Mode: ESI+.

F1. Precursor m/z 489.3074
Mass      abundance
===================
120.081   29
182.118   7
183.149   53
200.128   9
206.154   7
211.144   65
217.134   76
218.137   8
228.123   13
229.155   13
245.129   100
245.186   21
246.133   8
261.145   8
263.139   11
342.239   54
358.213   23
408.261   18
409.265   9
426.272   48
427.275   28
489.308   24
Ion C26H41N4O5+, likely [M+H]+ of C26H40N4O5; structure open. Confidence 0.99. tR 3.8 min.
Peaks: 489.308 = C26H41N4O5+ precursor; 408.261 = C22H36N2O5+•; 358.213 = C20H28N3O3+ loss of C6H13NO2; 342.239 = C17H32N3O4+ loss of C9H9NO; 263.139 = C14H19N2O3+; 261.145 = C11H21N2O5+; 245.186 = C12H25N2O3+; 245.129 = C14H17N2O2+; 229.155 = C11H21N2O3+; 228.123 = C11H18NO4+; 217.134 = C13H17N2O+; 211.144 = C11H19N2O2+; 206.154 = C13H20NO+; 200.128 = C10H18NO3+; 183.149 = C10H19N2O+; 182.118 = C10H16NO2+

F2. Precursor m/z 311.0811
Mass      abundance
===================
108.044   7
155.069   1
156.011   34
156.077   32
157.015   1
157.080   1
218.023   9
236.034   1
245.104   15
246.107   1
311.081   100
Sulfadimethoxine, C12H14N4O4S, [M+H]+, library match (level 2). SMILES COc1cc(NS(=O)(=O)c2ccc(N)cc2)nc(OC)n1. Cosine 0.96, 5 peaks. tR 3.9 min.
Peaks: 311.081 = C12H15N4O4S+ precursor; 245.104 = C12H13N4O2+ loss of H2O2S; 218.023 = C6H8N3O4S+ (*S(=O)(=O)Nc1cc(OC)nc(OC)n1); 156.077 = C6H10N3O2+ (*Nc1cc(OC)nc(OC)n1); 156.011 = C6H6NO2S+ (*S(=O)(=O)c1ccc(N)cc1); 108.044 = C6H6NO+

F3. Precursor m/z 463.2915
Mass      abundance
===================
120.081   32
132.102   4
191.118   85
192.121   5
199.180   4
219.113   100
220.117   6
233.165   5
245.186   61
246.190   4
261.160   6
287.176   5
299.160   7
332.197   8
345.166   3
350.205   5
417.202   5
Ion C24H39N4O5+, likely [M+H]+ of C24H38N4O5; structure open. Confidence 1.00. tR 3.8 min.
Chance of each structure for C24H38N4O5 [M+H]+: CC(C)CC(NC(=O)C(CC(C)C)NC(=O)C(Cc1ccccc1)NC(=O)C(C)N)C(=O)O (in silico) (9%); CCC(C)C(NC(=O)C(CC(C)C)NC(=O)C(Cc1ccccc1)NC(=O)C(C)N)C(=O)O (in silico) (3%); other (88%)
Peaks: 332.197 = C18H26N3O3+ loss of C6H13NO2; 299.160 = C14H23N2O5+ loss of C10H16N2; 287.176 = C17H23N2O2+ loss of C7H16N2O3; 261.160 = C15H21N2O2+; 245.186 = C12H25N2O3+; 233.165 = C14H21N2O+; 219.113 = C12H15N2O2+; 191.118 = C11H15N2O+; 132.102 = C6H14NO2+

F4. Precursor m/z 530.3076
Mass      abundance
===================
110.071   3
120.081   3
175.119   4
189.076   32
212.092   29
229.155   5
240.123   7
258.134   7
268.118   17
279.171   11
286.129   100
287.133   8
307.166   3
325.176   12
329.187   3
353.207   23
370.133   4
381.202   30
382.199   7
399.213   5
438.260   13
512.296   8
Ion C25H44N3O9+, likely [M+H]+ of C25H43N3O9; structure open. Confidence 0.98. tR 3.7 min.
Peaks: 512.296 = C25H42N3O8+ loss of H2O; 438.260 = C22H36N3O6+ loss of C3H8O3; 399.213 = C19H31N2O7+ loss of C6H13NO2; 381.202 = C19H29N2O6+ loss of C6H15NO3; 353.207 = C18H29N2O5+ loss of C7H15NO4; 325.176 = C16H25N2O5+; 286.129 = C13H20NO6+; 279.171 = C15H23N2O3+; 268.118 = C13H18NO5+; 258.134 = C12H20NO5+; 240.123 = C12H18NO4+; 229.155 = C11H21N2O3+; 212.092 = C10H14NO4+; 189.076 = C8H13O5+

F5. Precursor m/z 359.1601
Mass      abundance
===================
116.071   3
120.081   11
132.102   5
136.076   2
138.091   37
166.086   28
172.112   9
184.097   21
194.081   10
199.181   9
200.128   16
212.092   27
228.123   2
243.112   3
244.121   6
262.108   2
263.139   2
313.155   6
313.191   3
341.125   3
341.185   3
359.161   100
Ion formula probably C19H23N2O5+. Confidence 0.80. tR 3.7 min.
Peaks: 359.161 = C19H23N2O5+ precursor; 313.155 = C18H21N2O3+ loss of CH2O2; 263.139 = C14H19N2O3+ loss of C5H4O2; 262.108 = C14H16NO4+ loss of C5H7NO; 244.121 = C14H16N2O2+•; 243.112 = C14H15N2O2+ loss of C5H8O3; 228.123 = C11H18NO4+ loss of C8H5NO; 212.092 = C10H14NO4+ loss of C9H9NO; 200.128 = C10H18NO3+ loss of C9H5NO2; 194.081 = C10H12NO3+ loss of C9H11NO2; 184.097 = C9H14NO3+ loss of C10H9NO2; 172.112 = C12H14N+ loss of C7H9NO5; 166.086 = C9H12NO2+ loss of C10H11NO3; 138.091 = C8H12NO+; 132.102 = C6H14NO2+; 116.071 = C5H10NO2+

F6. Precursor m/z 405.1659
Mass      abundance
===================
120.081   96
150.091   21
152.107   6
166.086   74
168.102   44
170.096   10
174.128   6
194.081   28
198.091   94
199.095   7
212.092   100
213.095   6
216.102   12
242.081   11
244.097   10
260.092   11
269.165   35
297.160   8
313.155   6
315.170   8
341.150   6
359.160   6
Ion C20H25N2O7+, likely [M+H]+ of C20H24N2O7; structure open. Likely class: Carboxylic acids and derivatives. Confidence 0.87. tR 3.8 min.
Peaks: 359.160 = C19H23N2O5+ loss of CH2O2; 341.150 = C19H21N2O4+ loss of CH2O2 + H2O; 315.170 = C18H23N2O3+ loss of C2H2O4; 313.155 = C18H21N2O3+ loss of C2H4O4; 297.160 = C18H21N2O2+ loss of C2H4O5; 269.165 = C17H21N2O+ loss of C3H4O6; 260.092 = C14H14NO4+ loss of C6H11NO3; 244.097 = C14H14NO3+ loss of C6H11NO4; 242.081 = C14H12NO3+ loss of C6H13NO4; 216.102 = C13H14NO2+ loss of C7H11NO5; 212.092 = C10H14NO4+ loss of C10H11NO3; 198.091 = C13H12NO+; 194.081 = C10H12NO3+; 174.128 = C12H16N+; 170.096 = C12H12N+; 168.102 = C9H14NO2+; 166.086 = C9H12NO2+; 152.107 = C9H14NO+; 150.091 = C9H12NO+

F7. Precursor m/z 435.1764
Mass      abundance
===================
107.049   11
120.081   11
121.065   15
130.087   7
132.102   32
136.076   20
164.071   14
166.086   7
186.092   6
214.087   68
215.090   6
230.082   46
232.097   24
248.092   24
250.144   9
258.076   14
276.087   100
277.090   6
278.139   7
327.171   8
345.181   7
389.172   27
Ion C21H27N2O8+, likely [M+H]+ of C21H26N2O8; structure open. Likely class: Carboxylic acids and derivatives. Confidence 0.87. tR 3.9 min.
Peaks: 389.172 = C20H25N2O6+ loss of CH2O2; 345.181 = C19H25N2O4+ loss of C2H2O4; 327.171 = C19H23N2O3+ loss of C2H4O5; 278.139 = C15H20NO4+ loss of C6H7NO4; 276.087 = C14H14NO5+ loss of C7H13NO3; 258.076 = C14H12NO4+ loss of C7H15NO4; 250.144 = C14H20NO3+ loss of C7H7NO5; 248.092 = C13H14NO4+ loss of C8H13NO4; 232.097 = C13H14NO3+; 230.082 = C13H12NO3+; 214.087 = C13H12NO2+; 186.092 = C12H12NO+; 166.086 = C9H12NO2+; 164.071 = C9H10NO2+; 132.102 = C6H14NO2+; 130.087 = C6H12NO2+; 121.065 = C8H9O+; 107.049 = C7H7O+

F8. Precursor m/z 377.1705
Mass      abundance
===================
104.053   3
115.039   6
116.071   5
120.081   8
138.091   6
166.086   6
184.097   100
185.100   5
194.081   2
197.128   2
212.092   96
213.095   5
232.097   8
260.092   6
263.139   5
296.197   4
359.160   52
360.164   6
Ion C19H25N2O6+, likely [M+H]+ of C19H24N2O6; structure open. Likely class: Carboxylic acids and derivatives. Confidence 0.99. tR 3.8 min.
Chance of each structure for C19H24N2O6 [M+H]+: O=C(O)CCCC(=O)N1CCCC1C(=O)NC(Cc1ccccc1)C(=O)O (in silico) (16%); other (84%)
Peaks: 359.160 = C19H23N2O5+ loss of H2O; 263.139 = C14H19N2O3+ loss of C5H6O3; 260.092 = C14H14NO4+ loss of C5H11NO2; 232.097 = C13H14NO3+ loss of C6H11NO3; 212.092 = C10H14NO4+ loss of C9H11NO2; 184.097 = C9H14NO3+ loss of C10H11NO3; 166.086 = C9H12NO2+; 138.091 = C8H12NO+; 116.071 = C5H10NO2+; 115.039 = C5H7O3+

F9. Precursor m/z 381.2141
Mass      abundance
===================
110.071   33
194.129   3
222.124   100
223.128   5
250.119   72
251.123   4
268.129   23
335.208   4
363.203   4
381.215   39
Ion C18H29N4O5+, likely [M+H]+ of C18H28N4O5; structure open. Likely class: Carboxylic acids and derivatives. Confidence 0.99. tR 3.9 min.
Peaks: 381.215 = C18H29N4O5+ precursor; 363.203 = C18H27N4O4+ loss of H2O; 268.129 = C12H18N3O4+ loss of C6H11NO; 250.119 = C12H16N3O3+ loss of C6H13NO2; 222.124 = C11H16N3O2+ loss of C7H13NO3; 110.071 = C5H8N3+

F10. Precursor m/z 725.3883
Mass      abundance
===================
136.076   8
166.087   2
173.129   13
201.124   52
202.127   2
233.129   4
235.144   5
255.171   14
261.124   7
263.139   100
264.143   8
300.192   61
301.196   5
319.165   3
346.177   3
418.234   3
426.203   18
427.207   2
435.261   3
Ion C37H53N6O9+, likely [M+H]+ of C37H52N6O9; structure open. Confidence 0.98. tR 3.9 min.
Chance of each structure for C37H52N6O9 [M+H]+: CC(C)CC(NC(=O)C(N)CO)C(=O)NC(C(=O)NC(Cc1ccc(O)cc1)C(=O)N1CCCC1C(=O)NC(Cc1ccccc1)C(=O)O)C(C)C (in silico) (10%); other (90%)
Peaks: 426.203 = C23H28N3O5+; 300.192 = C14H26N3O4+; 263.139 = C14H19N2O3+; 261.124 = C14H17N2O3+; 255.171 = C13H23N2O3+; 235.144 = C13H19N2O2+; 233.129 = C13H17N2O2+; 201.124 = C9H17N2O3+; 173.129 = C8H17N2O2+

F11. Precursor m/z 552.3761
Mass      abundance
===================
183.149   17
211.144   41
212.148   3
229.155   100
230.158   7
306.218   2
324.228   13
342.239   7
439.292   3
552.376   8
Ion C28H50N5O6+, likely [M+H]+ of C28H49N5O6; structure open. Likely class: Carboxylic acids and derivatives. Confidence 0.98. tR 3.8 min.
Chance of each structure for C28H49N5O6 [M+H]+: CC(C)CC(N)C(=O)N1CCCC1C(=O)NC(CC(C)C)C(=O)N1CCCC1C(=O)NC(CC(C)C)C(=O)O (33%); CCC(C)C(N)C(=O)N1CCCC1C(=O)NC(C(=O)N1CCCC1C(=O)NC(C(=O)O)C(C)CC)C(C)CC (in silico) (10%); other (57%)
Peaks: 552.376 = C28H50N5O6+ precursor; 342.239 = C17H32N3O4+; 324.228 = C17H30N3O3+; 229.155 = C11H21N2O3+; 211.144 = C11H19N2O2+; 183.149 = C10H19N2O+

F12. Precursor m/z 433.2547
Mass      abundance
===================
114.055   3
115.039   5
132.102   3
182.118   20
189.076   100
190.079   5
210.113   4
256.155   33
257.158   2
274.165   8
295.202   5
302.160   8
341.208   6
Ion C20H37N2O8+, likely [M+H]+ of C20H36N2O8; structure open. Likely class: Carboxylic acids and derivatives. Confidence 0.92. tR 3.9 min.
Peaks: 341.208 = C17H29N2O5+ loss of C3H8O3; 302.160 = C14H24NO6+ loss of C6H13NO2; 295.202 = C16H27N2O3+ loss of C4H10O5; 274.165 = C13H24NO5+ loss of C7H13NO3; 256.155 = C13H22NO4+ loss of C7H15NO4; 189.076 = C8H13O5+; 182.118 = C10H16NO2+; 115.039 = C5H7O3+

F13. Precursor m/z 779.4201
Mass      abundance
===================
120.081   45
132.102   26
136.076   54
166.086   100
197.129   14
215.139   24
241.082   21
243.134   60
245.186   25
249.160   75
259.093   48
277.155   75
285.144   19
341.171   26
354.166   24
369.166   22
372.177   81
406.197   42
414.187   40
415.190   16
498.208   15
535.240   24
Ion C37H59N6O12+, likely [M+H]+ of C37H58N6O12; structure open. Confidence 0.91. tR 3.7 min.
Peaks: 535.240 = C25H35N4O9+; 498.208 = C22H32N3O10+; 414.187 = C18H28N3O8+; 406.197 = C20H28N3O6+; 372.177 = C16H26N3O7+; 354.166 = C16H24N3O6+; 341.171 = C16H25N2O6+; 277.155 = C15H21N2O3+; 259.093 = C10H15N2O6+; 249.160 = C14H21N2O2+; 245.186 = C12H25N2O3+; 243.134 = C11H19N2O4+; 241.082 = C10H13N2O5+; 215.139 = C10H19N2O3+; 197.129 = C10H17N2O2+; 166.086 = C9H12NO2+; 132.102 = C6H14NO2+

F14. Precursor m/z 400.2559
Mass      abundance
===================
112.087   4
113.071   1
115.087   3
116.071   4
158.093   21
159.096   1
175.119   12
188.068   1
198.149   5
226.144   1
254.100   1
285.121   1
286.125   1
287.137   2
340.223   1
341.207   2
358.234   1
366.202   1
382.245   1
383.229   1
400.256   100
Ion C18H34N5O5+, likely [M+H]+ of C18H33N5O5; structure open. Likely class: Carboxylic acids and derivatives. Confidence 0.97. tR 3.8 min.
Peaks: 400.256 = C18H34N5O5+ precursor; 383.229 = C18H31N4O5+ loss of NH3; 382.245 = C18H32N5O4+ loss of H2O; 341.207 = C17H29N2O5+ loss of CH5N3; 340.223 = C17H30N3O4+ loss of CH4N2O; 226.144 = C12H20NO3+ loss of C6H14N4O2; 198.149 = C11H20NO2+; 175.119 = C6H15N4O2+; 158.093 = C6H12N3O2+; 116.071 = C5H10NO2+; 115.087 = C5H11N2O+; 112.087 = C5H10N3+

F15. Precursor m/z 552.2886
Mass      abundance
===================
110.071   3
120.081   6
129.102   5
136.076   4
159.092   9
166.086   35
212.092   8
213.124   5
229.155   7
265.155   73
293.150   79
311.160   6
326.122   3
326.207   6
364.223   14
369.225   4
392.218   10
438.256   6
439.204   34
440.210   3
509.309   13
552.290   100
Ion C25H43N3NaO9+, likely [M+Na]+ of C25H43N3O9; structure open. Likely class: Carboxylic acids and derivatives. Another ion of the same compound would help confirm this. Confidence 0.91. tR 3.7 min.
Peaks: 552.290 = C25H43N3NaO9+ precursor; 439.204 = C19H32N2NaO8+ loss of C6H11NO; 438.256 = C20H37N3NaO6+ loss of C5H6O3; 392.218 = C20H30N3O5+ loss of C5H13NaO4; 364.223 = C19H30N3O4+ loss of C6H13NaO5; 326.207 = C16H28N3O4+; 326.122 = C13H21NNaO7+; 311.160 = C15H23N2O5+; 293.150 = C15H21N2O4+; 265.155 = C14H21N2O3+; 229.155 = C11H21N2O3+; 213.124 = C10H17N2O3+; 212.092 = C10H14NO4+; 166.086 = C9H12NO2+; 159.092 = C10H11N2+; 110.071 = C5H8N3+

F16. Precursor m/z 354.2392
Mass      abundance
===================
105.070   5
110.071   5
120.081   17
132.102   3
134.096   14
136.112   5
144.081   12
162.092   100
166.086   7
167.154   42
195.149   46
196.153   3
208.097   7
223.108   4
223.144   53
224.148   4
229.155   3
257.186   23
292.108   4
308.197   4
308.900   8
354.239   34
Ion C18H32N3O4+, likely [M+H]+ of C18H31N3O4; structure open. Confidence 0.98. tR 3.7 min.
Peaks: 354.239 = C18H32N3O4+ precursor; 308.197 = C16H26N3O3+ loss of C2H6O; 257.186 = C13H25N2O3+ loss of C5H7NO; 223.144 = C12H19N2O2+ loss of C6H13NO2; 208.097 = C11H14NO3+ loss of C7H18N2O; 195.149 = C11H19N2O+ loss of C7H13NO3; 167.154 = C10H19N2+ loss of C8H13NO4; 166.086 = C9H12NO2+ loss of C9H20N2O2; 162.092 = C10H12NO+ loss of C8H20N2O3; 144.081 = C10H10N+; 136.112 = C9H14N+; 134.096 = C9H12N+; 110.071 = C5H8N3+; 105.070 = C8H9+

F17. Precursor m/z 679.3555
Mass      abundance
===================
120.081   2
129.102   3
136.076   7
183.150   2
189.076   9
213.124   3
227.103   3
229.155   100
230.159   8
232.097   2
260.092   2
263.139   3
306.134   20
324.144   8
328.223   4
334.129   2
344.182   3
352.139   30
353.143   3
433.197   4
Not annotated. tR 3.8 min.

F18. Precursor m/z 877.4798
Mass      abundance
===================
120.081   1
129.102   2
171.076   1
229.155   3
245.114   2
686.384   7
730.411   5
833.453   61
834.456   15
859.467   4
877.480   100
Ion C43H66N8NaO10+, likely [M+Na]+ of C43H66N8O10; structure open. Confidence 0.95. tR 3.8 min.
Peaks: 877.480 = C43H66N8NaO10+ precursor; 859.467 = C43H64N8NaO9+ loss of H2O; 833.453 = C41H62N8NaO9+ loss of C2H4O; 730.411 = C34H57N7NaO9+ loss of C9H9NO; 686.384 = C32H53N7NaO8+ loss of C11H13NO2; 229.155 = C11H21N2O3+

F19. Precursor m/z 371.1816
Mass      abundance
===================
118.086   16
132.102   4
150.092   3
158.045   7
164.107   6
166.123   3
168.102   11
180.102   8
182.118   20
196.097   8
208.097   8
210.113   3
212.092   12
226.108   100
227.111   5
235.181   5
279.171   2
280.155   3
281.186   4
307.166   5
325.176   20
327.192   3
Ion C17H27N2O7+, likely [M+H]+ of C17H26N2O7; structure open. Likely class: Carboxylic acids and derivatives. Confidence 0.98. tR 3.9 min.
Peaks: 325.176 = C16H25N2O5+ loss of CH2O2; 307.166 = C16H23N2O4+ loss of CH2O2 + H2O; 281.186 = C15H25N2O3+ loss of C2H2O4; 235.181 = C14H23N2O+ loss of C3H4O6; 226.108 = C11H16NO4+ loss of C6H11NO3; 212.092 = C10H14NO4+ loss of C7H13NO3; 208.097 = C11H14NO3+ loss of C6H13NO4; 196.097 = C10H14NO3+ loss of C7H13NO4; 182.118 = C10H16NO2+ loss of C7H11NO5; 180.102 = C10H14NO2+ loss of C7H13NO5; 168.102 = C9H14NO2+; 164.107 = C10H14NO+; 158.045 = C6H8NO4+; 132.102 = C6H14NO2+; 118.086 = C5H12NO2+

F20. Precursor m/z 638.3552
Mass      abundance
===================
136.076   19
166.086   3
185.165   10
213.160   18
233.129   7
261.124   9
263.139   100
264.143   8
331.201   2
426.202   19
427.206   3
Ion C34H48N5O7+, likely [M+H]+ of C34H47N5O7; structure open. Likely class: Polypeptides. Confidence 0.92. tR 3.8 min.
Peaks: 426.202 = C23H28N3O5+; 263.139 = C14H19N2O3+; 261.124 = C14H17N2O3+; 233.129 = C13H17N2O2+; 213.160 = C11H21N2O2+; 185.165 = C10H21N2O+

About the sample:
Sample origin: Mitsuaria sp. PDC51
Instrument: Q Exactive
Preparation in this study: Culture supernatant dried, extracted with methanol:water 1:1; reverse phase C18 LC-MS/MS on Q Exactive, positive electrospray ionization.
Medium: R2A
Method: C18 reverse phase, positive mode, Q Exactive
Strain: Mitsuaria sp. PDC51
Material: culture supernatant
Extract: methanol-water (1:1)
Data set: Populus trees 153 microbial isolates
